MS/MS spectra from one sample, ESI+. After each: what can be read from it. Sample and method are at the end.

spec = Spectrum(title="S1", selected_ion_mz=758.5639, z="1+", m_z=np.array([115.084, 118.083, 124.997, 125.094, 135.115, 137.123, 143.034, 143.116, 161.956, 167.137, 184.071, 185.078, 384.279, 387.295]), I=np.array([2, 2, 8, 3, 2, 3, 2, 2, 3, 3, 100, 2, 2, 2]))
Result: Lipid: PC 34:2 (C42H80NO8P, [M+H]+). Only the total of carbons and double bonds is known. RT 5.1 min. Energy setting: 58.
Peak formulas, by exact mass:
184.071: C5H15NO4P+

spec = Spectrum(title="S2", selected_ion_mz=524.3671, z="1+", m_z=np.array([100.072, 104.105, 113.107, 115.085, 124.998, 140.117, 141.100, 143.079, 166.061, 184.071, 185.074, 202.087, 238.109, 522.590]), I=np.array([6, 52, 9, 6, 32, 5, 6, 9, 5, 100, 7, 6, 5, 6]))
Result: lysophosphatidylcholine; LPC 18:0; C26H54NO7P; [M+H]+. RT 5.3 min. Energy setting: 39.
Peak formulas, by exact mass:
104.105: C5H14NO+
124.998: C2H6O4P+
166.061: C5H13NO3P+
184.071: C5H15NO4P+

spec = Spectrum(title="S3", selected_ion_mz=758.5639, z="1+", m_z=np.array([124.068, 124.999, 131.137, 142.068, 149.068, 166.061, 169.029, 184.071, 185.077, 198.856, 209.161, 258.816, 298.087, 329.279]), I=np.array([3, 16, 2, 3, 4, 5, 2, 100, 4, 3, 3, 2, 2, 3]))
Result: Lipid: PC 34:2 (C42H80NO8P, [M+H]+). RT 5.7 min. Energy setting: 58.
Peak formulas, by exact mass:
124.999: C2H6O4P+
166.061: C5H13NO3P+
184.071: C5H15NO4P+

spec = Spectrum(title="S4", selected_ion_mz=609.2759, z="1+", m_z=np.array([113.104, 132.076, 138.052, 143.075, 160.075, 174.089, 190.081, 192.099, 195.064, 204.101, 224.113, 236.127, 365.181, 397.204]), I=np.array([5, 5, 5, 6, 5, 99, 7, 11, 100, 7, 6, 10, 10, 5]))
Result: Reserpine, COC(=O)C1C2CC3c4[nH]c5cc(OC)ccc5c4CCN3CC2CC(OC(=O)c2cc(OC)c(OC)c(OC)c2)C1OC or a close isomer (C33H40N2O9, [M+H]+). RT 6.9 min. Energy setting: 46.
Structure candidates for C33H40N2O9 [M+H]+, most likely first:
Reserpine, COC(=O)C1C2CC3c4[nH]c5cc(OC)ccc5c4CCN3CC2CC(OC(=O)c2cc(OC)c(OC)c(OC)c2)C1OC: 0.45
Methoserpidine, COC(=O)C1C2CC3c4[nH]c5ccc(OC)cc5c4CCN3CC2CC(OC(=O)c2cc(OC)c(OC)c(OC)c2)C1OC: 0.09
something else: 0.46
Peak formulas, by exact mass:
174.089: C11H12NO+
195.064: C10H11O4+
204.101: C12H14NO2+
365.181: C22H25N2O3+

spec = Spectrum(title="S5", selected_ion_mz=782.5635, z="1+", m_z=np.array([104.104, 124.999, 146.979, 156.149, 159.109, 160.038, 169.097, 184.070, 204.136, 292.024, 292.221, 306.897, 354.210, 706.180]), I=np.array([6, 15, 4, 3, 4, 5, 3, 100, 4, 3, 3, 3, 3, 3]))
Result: [M+H]+ of PC 36:4, C44H80NO8P. RT 5.1 min. Energy setting: 60.
Peak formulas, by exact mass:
124.999: C2H6O4P+
160.038: C9H6NO2+
184.070: C5H15NO4P+

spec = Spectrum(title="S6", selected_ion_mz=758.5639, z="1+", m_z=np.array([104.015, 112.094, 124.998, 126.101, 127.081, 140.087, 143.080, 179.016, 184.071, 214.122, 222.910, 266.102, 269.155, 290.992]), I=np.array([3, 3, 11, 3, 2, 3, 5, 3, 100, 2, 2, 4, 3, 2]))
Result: PC 34:2, C42H80NO8P, [M+H]+; phosphatidylcholine by its class-specific fragments. RT 6.5 min. Energy setting: 58.
Peak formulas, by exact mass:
124.998: C2H6O4P+
184.071: C5H15NO4P+

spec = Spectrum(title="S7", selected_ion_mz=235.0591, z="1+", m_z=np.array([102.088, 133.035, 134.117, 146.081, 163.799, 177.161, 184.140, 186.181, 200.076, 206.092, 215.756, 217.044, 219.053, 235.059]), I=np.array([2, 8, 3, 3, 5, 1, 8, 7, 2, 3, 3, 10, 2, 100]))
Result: Unknown. RT 6.5 min. Energy setting: 16.

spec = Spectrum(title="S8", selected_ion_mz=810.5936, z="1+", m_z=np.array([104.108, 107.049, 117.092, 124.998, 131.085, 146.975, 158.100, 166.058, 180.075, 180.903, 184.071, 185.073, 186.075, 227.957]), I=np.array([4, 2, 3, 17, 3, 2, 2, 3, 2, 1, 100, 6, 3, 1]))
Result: [M+H]+ of PC 38:4, C46H84NO8P (rule-based lipid annotation). RT 5.3 min. Energy setting: 62.
Peak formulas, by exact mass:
124.998: C2H6O4P+
184.071: C5H15NO4P+

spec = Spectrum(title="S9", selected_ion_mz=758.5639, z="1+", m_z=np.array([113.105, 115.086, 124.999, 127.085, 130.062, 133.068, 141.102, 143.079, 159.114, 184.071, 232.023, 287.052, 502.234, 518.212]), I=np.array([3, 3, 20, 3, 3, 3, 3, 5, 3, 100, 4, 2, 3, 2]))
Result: Lipid: PC 34:2 (C42H80NO8P, [M+H]+). RT 6.7 min. Energy setting: 58.
Peak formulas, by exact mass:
124.999: C2H6O4P+
184.071: C5H15NO4P+

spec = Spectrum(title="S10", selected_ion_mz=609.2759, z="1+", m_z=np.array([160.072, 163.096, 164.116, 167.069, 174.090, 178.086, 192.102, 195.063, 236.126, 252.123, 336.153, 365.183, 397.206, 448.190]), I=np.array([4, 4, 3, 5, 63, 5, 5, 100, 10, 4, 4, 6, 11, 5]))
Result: Reserpine, COC(=O)C1C2CC3c4[nH]c5cc(OC)ccc5c4CCN3CC2CC(OC(=O)c2cc(OC)c(OC)c(OC)c2)C1OC or a close isomer (C33H40N2O9, [M+H]+). RT 5.3 min. Energy setting: 46.
Structure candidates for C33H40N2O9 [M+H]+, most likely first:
Reserpine, COC(=O)C1C2CC3c4[nH]c5cc(OC)ccc5c4CCN3CC2CC(OC(=O)c2cc(OC)c(OC)c(OC)c2)C1OC: 0.45
Methoserpidine, COC(=O)C1C2CC3c4[nH]c5ccc(OC)cc5c4CCN3CC2CC(OC(=O)c2cc(OC)c(OC)c(OC)c2)C1OC: 0.09
something else: 0.46
Peak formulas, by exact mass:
167.069: C9H11O3+
174.090: C11H12NO+
195.063: C10H11O4+
236.126: C13H18NO3+
365.183: C22H25N2O3+

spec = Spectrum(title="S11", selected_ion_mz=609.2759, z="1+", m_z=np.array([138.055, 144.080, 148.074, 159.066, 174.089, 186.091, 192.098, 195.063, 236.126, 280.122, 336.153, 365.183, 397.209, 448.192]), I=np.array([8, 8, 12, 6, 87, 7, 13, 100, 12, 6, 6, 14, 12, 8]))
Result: Reserpine, COC(=O)C1C2CC3c4[nH]c5cc(OC)ccc5c4CCN3CC2CC(OC(=O)c2cc(OC)c(OC)c(OC)c2)C1OC or a close isomer (C33H40N2O9, [M+H]+). Class: Corynanthean-type alkaloids. RT 7.5 min. Energy setting: 46.
Structure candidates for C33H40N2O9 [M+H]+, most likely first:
Reserpine, COC(=O)C1C2CC3c4[nH]c5cc(OC)ccc5c4CCN3CC2CC(OC(=O)c2cc(OC)c(OC)c(OC)c2)C1OC: 0.45
Methoserpidine, COC(=O)C1C2CC3c4[nH]c5ccc(OC)cc5c4CCN3CC2CC(OC(=O)c2cc(OC)c(OC)c(OC)c2)C1OC: 0.09
something else: 0.46
Peak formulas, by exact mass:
144.080: C10H10N+
148.074: C9H10NO+
174.089: C11H12NO+
195.063: C10H11O4+
236.126: C13H18NO3+
365.183: C22H25N2O3+
397.209: C23H29N2O4+
448.192: C23H30NO8+ loss of C10H11NO

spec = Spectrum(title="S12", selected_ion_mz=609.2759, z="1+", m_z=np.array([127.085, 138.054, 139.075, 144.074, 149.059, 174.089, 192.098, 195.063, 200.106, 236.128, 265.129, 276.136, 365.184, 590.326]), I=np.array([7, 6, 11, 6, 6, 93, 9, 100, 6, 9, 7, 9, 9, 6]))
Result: Reserpine, COC(=O)C1C2CC3c4[nH]c5cc(OC)ccc5c4CCN3CC2CC(OC(=O)c2cc(OC)c(OC)c(OC)c2)C1OC or a close isomer (C33H40N2O9, [M+H]+). Class: Corynanthean-type alkaloids. RT 5.9 min. Energy setting: 46.
Structure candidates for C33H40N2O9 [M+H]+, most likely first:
Reserpine, COC(=O)C1C2CC3c4[nH]c5cc(OC)ccc5c4CCN3CC2CC(OC(=O)c2cc(OC)c(OC)c(OC)c2)C1OC: 0.44
Methoserpidine, COC(=O)C1C2CC3c4[nH]c5ccc(OC)cc5c4CCN3CC2CC(OC(=O)c2cc(OC)c(OC)c(OC)c2)C1OC: 0.09
something else: 0.47
Peak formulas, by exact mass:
127.085: C6H11N2O+
138.054: C7H8NO2+
174.089: C11H12NO+
195.063: C10H11O4+
276.136: C19H18NO+

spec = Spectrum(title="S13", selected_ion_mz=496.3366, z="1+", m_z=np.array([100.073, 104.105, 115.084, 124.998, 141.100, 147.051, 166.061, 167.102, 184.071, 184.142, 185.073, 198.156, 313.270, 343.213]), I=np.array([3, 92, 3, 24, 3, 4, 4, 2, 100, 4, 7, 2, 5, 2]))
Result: Level 3: LPC 16:0 | C24H50NO7P | [M+H]+. The spectrum gives chain length, not branching or attachment site. RT 5.1 min. Energy setting: 37.
Peak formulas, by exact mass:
104.105: C5H14NO+
124.998: C2H6O4P+
184.071: C5H15NO4P+
313.270: C19H37O3+ loss of C5H14NO4P

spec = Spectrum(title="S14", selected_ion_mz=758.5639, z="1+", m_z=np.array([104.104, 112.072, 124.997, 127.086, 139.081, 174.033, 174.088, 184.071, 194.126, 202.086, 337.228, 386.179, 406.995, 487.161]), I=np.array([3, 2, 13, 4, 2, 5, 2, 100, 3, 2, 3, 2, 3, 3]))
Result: Fragments are those of a phosphatidylcholine. Mass fits PC 34:2, C42H80NO8P, as [M+H]+. Sum composition; the individual chains are not resolved. RT 7.2 min. Energy setting: 58.
Peak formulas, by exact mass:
184.071: C5H15NO4P+

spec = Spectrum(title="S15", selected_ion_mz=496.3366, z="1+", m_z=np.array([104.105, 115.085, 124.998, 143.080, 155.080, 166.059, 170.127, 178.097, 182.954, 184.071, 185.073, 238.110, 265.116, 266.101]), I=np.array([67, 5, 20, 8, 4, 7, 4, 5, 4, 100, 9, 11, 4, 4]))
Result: Lipid: LPC 16:0 (C24H50NO7P, [M+H]+). RT 5.3 min. Energy setting: 37.
Peak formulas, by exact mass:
104.105: C5H14NO+
124.998: C2H6O4P+
184.071: C5H15NO4P+
265.116: C11H22O5P+

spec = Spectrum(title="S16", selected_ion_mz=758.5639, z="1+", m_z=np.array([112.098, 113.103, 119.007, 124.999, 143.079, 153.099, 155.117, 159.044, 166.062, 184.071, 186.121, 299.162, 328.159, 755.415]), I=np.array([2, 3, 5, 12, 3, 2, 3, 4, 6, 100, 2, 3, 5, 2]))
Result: Lipid: PC 34:2 (C42H80NO8P, [M+H]+). RT 6.9 min. Energy setting: 58.
Peak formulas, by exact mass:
124.999: C2H6O4P+
184.071: C5H15NO4P+

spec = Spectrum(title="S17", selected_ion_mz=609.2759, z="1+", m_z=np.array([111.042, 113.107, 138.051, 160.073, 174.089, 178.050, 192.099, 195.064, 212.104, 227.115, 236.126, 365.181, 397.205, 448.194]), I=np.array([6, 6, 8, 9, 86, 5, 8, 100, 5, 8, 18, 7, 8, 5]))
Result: Reserpine, COC(=O)C1C2CC3c4[nH]c5cc(OC)ccc5c4CCN3CC2CC(OC(=O)c2cc(OC)c(OC)c(OC)c2)C1OC or a close isomer (C33H40N2O9, [M+H]+). RT 7.1 min. Energy setting: 46.
Structure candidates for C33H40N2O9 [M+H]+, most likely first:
Reserpine, COC(=O)C1C2CC3c4[nH]c5cc(OC)ccc5c4CCN3CC2CC(OC(=O)c2cc(OC)c(OC)c(OC)c2)C1OC: 0.44
Methoserpidine, COC(=O)C1C2CC3c4[nH]c5ccc(OC)cc5c4CCN3CC2CC(OC(=O)c2cc(OC)c(OC)c(OC)c2)C1OC: 0.09
something else: 0.47
Peak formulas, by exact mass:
111.042: C6H7O2+
113.107: C6H13N2+
174.089: C11H12NO+
192.099: C11H14NO2+
195.064: C10H11O4+
212.104: C14H14NO+
227.115: C14H15N2O+
236.126: C13H18NO3+
365.181: C22H25N2O3+

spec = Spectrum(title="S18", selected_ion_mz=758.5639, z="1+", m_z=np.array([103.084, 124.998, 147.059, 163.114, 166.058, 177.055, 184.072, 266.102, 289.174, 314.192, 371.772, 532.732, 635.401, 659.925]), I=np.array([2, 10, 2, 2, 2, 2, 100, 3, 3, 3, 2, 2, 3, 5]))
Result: Level 3: PC 34:2 | C42H80NO8P | [M+H]+. RT 5.5 min. Energy setting: 58.
Peak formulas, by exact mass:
124.998: C2H6O4P+
184.072: C5H15NO4P+

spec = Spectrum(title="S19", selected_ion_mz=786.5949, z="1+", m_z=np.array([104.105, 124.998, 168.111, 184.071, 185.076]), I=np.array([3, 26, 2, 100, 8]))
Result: [M+H]+ of PC 36:2, C44H84NO8P (rule-based lipid annotation). Only the total of carbons and double bonds is known. RT 5.1 min. Energy setting: 60.
Peak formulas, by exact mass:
124.998: C2H6O4P+
184.071: C5H15NO4P+

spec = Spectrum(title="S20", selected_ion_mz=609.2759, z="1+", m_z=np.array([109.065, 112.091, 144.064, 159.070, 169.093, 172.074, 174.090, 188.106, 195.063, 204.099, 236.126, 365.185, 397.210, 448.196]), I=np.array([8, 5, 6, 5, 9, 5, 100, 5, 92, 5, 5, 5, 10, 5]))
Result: [M+H]+ of C33H40N2O9. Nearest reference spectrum Reserpine, COC(=O)C1C2CC3c4[nH]c5cc(OC)ccc5c4CCN3CC2CC(OC(=O)c2cc(OC)c(OC)c(OC)c2)C1OC; the fit is partial, so an isomer is as likely. RT 5.5 min. Energy setting: 46.
Peak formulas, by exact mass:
172.074: C11H10NO+
174.090: C11H12NO+
188.106: C12H14NO+
195.063: C10H11O4+
204.099: C12H14NO2+
236.126: C13H18NO3+
365.185: C27H25O+

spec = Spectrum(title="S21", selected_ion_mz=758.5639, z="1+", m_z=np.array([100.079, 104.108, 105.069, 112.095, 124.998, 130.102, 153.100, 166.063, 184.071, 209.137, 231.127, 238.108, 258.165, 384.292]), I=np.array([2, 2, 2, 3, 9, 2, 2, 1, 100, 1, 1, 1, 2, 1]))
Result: phosphatidylcholine; PC 34:2; C42H80NO8P; [M+H]+. RT 5.3 min. Energy setting: 58.
Peak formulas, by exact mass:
124.998: C2H6O4P+
184.071: C5H15NO4P+

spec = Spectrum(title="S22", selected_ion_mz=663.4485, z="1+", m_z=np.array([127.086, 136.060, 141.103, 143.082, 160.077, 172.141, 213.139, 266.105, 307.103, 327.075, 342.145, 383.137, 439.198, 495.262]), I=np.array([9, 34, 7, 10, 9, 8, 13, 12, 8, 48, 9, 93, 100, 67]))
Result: Composition C42H64O4P+; not identified further. RT 7.7 min. Energy setting: 51.
Peak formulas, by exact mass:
266.105: C21H14+•
327.075: C18H16O4P+
383.137: C22H24O4P+
439.198: C26H32O4P+
495.262: C30H40O4P+ loss of C12H24

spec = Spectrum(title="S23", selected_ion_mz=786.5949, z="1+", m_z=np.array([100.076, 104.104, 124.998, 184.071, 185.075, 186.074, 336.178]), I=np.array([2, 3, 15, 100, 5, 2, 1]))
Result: [M+H]+ of PC 36:2, C44H84NO8P (rule-based lipid annotation). RT 5.3 min. Energy setting: 60.
Peak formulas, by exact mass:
124.998: C2H6O4P+
184.071: C5H15NO4P+

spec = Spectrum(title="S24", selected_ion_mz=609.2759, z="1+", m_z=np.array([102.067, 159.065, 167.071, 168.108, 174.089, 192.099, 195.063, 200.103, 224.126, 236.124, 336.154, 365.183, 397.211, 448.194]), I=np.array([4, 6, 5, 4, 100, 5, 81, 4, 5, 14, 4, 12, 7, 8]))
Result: Tentative: Reserpine (C33H40N2O9, [M+H]+), COC(=O)C1C2CC3c4[nH]c5cc(OC)ccc5c4CCN3CC2CC(OC(=O)c2cc(OC)c(OC)c(OC)c2)C1OC, or a close isomer. RT 5.1 min. Energy setting: 46.
Peak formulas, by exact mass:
174.089: C11H12NO+
192.099: C11H14NO2+
195.063: C10H11O4+
224.126: C12H18NO3+
365.183: C22H25N2O3+
397.211: C28H29O2+

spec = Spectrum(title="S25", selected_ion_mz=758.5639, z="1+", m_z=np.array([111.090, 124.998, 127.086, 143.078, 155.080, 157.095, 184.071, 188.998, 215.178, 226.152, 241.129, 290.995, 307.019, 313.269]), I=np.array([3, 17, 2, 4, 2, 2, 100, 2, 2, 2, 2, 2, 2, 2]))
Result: Lipid: PC 34:2 (C42H80NO8P, [M+H]+). Sum composition; the individual chains are not resolved. RT 6.0 min. Energy setting: 58.
Peak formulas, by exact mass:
124.998: C2H6O4P+
184.071: C5H15NO4P+

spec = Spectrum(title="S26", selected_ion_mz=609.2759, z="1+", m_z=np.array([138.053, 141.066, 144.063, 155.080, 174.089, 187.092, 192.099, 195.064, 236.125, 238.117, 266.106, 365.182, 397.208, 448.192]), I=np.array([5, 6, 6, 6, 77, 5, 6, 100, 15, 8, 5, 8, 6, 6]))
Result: Reserpine, COC(=O)C1C2CC3c4[nH]c5cc(OC)ccc5c4CCN3CC2CC(OC(=O)c2cc(OC)c(OC)c(OC)c2)C1OC or a close isomer (C33H40N2O9, [M+H]+). RT 6.7 min. Energy setting: 46.
Structure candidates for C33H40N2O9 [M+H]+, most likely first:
Reserpine, COC(=O)C1C2CC3c4[nH]c5cc(OC)ccc5c4CCN3CC2CC(OC(=O)c2cc(OC)c(OC)c(OC)c2)C1OC: 0.44
Methoserpidine, COC(=O)C1C2CC3c4[nH]c5ccc(OC)cc5c4CCN3CC2CC(OC(=O)c2cc(OC)c(OC)c(OC)c2)C1OC: 0.09
something else: 0.47
Peak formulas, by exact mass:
138.053: C7H8NO2+
144.063: C6H10NO3+
155.080: C7H11N2O2+
174.089: C11H12NO+
192.099: C11H14NO2+
195.064: C10H11O4+
236.125: C13H18NO3+
365.182: C22H25N2O3+
397.208: C23H29N2O4+
448.192: C23H30NO8+ loss of C10H11NO

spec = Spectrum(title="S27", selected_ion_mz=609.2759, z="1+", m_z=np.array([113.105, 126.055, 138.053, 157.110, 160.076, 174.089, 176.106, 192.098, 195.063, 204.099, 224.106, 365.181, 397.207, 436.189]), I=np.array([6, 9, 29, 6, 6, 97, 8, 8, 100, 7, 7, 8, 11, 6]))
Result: Reserpine, COC(=O)C1C2CC3c4[nH]c5cc(OC)ccc5c4CCN3CC2CC(OC(=O)c2cc(OC)c(OC)c(OC)c2)C1OC or a close isomer (C33H40N2O9, [M+H]+). Class: Corynanthean-type alkaloids. RT 6.1 min. Energy setting: 46.
Structure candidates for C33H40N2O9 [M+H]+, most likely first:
Reserpine, COC(=O)C1C2CC3c4[nH]c5cc(OC)ccc5c4CCN3CC2CC(OC(=O)c2cc(OC)c(OC)c(OC)c2)C1OC: 0.43
Methoserpidine, COC(=O)C1C2CC3c4[nH]c5ccc(OC)cc5c4CCN3CC2CC(OC(=O)c2cc(OC)c(OC)c(OC)c2)C1OC: 0.09
something else: 0.48
Peak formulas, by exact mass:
138.053: C7H8NO2+
174.089: C11H12NO+
195.063: C10H11O4+
365.181: C22H25N2O3+
397.207: C23H29N2O4+

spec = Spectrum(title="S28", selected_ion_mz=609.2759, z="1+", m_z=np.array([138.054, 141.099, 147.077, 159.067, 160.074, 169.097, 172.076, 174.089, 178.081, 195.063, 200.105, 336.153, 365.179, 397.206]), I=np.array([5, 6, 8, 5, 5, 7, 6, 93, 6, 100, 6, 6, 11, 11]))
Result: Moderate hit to Reserpine, COC(=O)C1C2CC3c4[nH]c5cc(OC)ccc5c4CCN3CC2CC(OC(=O)c2cc(OC)c(OC)c(OC)c2)C1OC; C33H40N2O9 as [M+H]+. The formula is firmer than the structure. RT 6.6 min. Energy setting: 46.
Peak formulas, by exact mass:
160.074: C10H10NO+
174.089: C11H12NO+
195.063: C10H11O4+
200.105: C13H14NO+

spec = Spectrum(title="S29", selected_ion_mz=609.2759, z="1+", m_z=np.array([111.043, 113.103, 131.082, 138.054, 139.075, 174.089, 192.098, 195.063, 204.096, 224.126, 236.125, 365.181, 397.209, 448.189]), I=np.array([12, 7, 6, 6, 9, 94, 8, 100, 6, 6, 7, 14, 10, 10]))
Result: C33H40N2O9, [M+H]+: Reserpine or an isomer (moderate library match). COC(=O)C1C2CC3c4[nH]c5cc(OC)ccc5c4CCN3CC2CC(OC(=O)c2cc(OC)c(OC)c(OC)c2)C1OC. RT 5.7 min. Energy setting: 46.
Peak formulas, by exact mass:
111.043: C6H7O2+
174.089: C11H12NO+
195.063: C10H11O4+
224.126: C12H18NO3+
236.125: C13H18NO3+
365.181: C22H25N2O3+
397.209: C23H29N2O4+

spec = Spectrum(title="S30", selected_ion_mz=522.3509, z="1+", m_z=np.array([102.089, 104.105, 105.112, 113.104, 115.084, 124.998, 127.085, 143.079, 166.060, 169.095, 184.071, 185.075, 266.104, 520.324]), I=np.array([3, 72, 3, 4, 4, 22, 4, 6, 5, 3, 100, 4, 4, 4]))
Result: Fragments are those of a lysophosphatidylcholine. Mass fits LPC 18:1, C26H52NO7P, as [M+H]+. RT 5.1 min. Energy setting: 39.
Peak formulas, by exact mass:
104.105: C5H14NO+
124.998: C2H6O4P+
166.060: C5H13NO3P+
184.071: C5H15NO4P+

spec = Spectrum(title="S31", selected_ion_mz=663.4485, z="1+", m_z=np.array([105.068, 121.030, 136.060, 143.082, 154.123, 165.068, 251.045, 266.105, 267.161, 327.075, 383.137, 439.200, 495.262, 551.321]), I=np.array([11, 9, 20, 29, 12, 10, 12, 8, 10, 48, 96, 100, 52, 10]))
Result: Composition C42H64O4P+; not identified further. RT 7.0 min. Energy setting: 51.
Structure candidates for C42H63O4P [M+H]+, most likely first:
Tris(2,4-di-tert-butylphenyl)phosphate, CC(C)(C)c1ccc(OP(=O)(Oc2ccc(C(C)(C)C)cc2C(C)(C)C)Oc2ccc(C(C)(C)C)cc2C(C)(C)C)c(C(C)(C)C)c1: 0.10
something else: 0.90
Peak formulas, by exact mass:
105.068: C8H9+
165.068: C13H9+
251.045: C12H12O4P+
327.075: C18H16O4P+
383.137: C22H24O4P+
439.200: C26H32O4P+
495.262: C30H40O4P+ loss of C12H24
551.321: C34H48O4P+ loss of C8H16

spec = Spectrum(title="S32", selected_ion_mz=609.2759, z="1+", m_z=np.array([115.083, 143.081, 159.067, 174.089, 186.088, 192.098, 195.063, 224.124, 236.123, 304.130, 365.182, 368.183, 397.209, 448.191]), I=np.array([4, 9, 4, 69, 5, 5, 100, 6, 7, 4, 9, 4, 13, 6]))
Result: Reserpine, COC(=O)C1C2CC3c4[nH]c5cc(OC)ccc5c4CCN3CC2CC(OC(=O)c2cc(OC)c(OC)c(OC)c2)C1OC or a close isomer (C33H40N2O9, [M+H]+). RT 7.7 min. Energy setting: 46.
Structure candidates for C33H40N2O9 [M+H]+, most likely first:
Reserpine, COC(=O)C1C2CC3c4[nH]c5cc(OC)ccc5c4CCN3CC2CC(OC(=O)c2cc(OC)c(OC)c(OC)c2)C1OC: 0.45
Methoserpidine, COC(=O)C1C2CC3c4[nH]c5ccc(OC)cc5c4CCN3CC2CC(OC(=O)c2cc(OC)c(OC)c(OC)c2)C1OC: 0.09
something else: 0.46
Peak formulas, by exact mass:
174.089: C11H12NO+
195.063: C10H11O4+
304.130: C20H18NO2+
365.182: C22H25N2O3+
397.209: C23H29N2O4+
448.191: C23H30NO8+ loss of C10H11NO

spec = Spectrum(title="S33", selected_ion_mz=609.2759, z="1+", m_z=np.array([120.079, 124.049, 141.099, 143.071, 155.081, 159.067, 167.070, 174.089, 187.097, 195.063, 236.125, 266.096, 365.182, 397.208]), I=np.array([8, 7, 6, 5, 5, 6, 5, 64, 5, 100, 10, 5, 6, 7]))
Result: C33H40N2O9, [M+H]+: Reserpine or an isomer (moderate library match). COC(=O)C1C2CC3c4[nH]c5cc(OC)ccc5c4CCN3CC2CC(OC(=O)c2cc(OC)c(OC)c(OC)c2)C1OC. RT 7.3 min. Energy setting: 46.
Peak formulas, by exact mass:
174.089: C11H12NO+
195.063: C10H11O4+
236.125: C13H18NO3+
365.182: C22H25N2O3+
397.208: C23H29N2O4+

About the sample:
Species: Homo sapiens
Instrument: Agilent 6550 QTOF
Method: HILIC positive mode
Material: follicular fluid
Clinical group: unexplained infertility
Sample metadata: fertility status: UI; sample source: Follicular fluid
Data set: Dysregulated Follicular Fluid Metabolism in Women with Unexplained Infertility
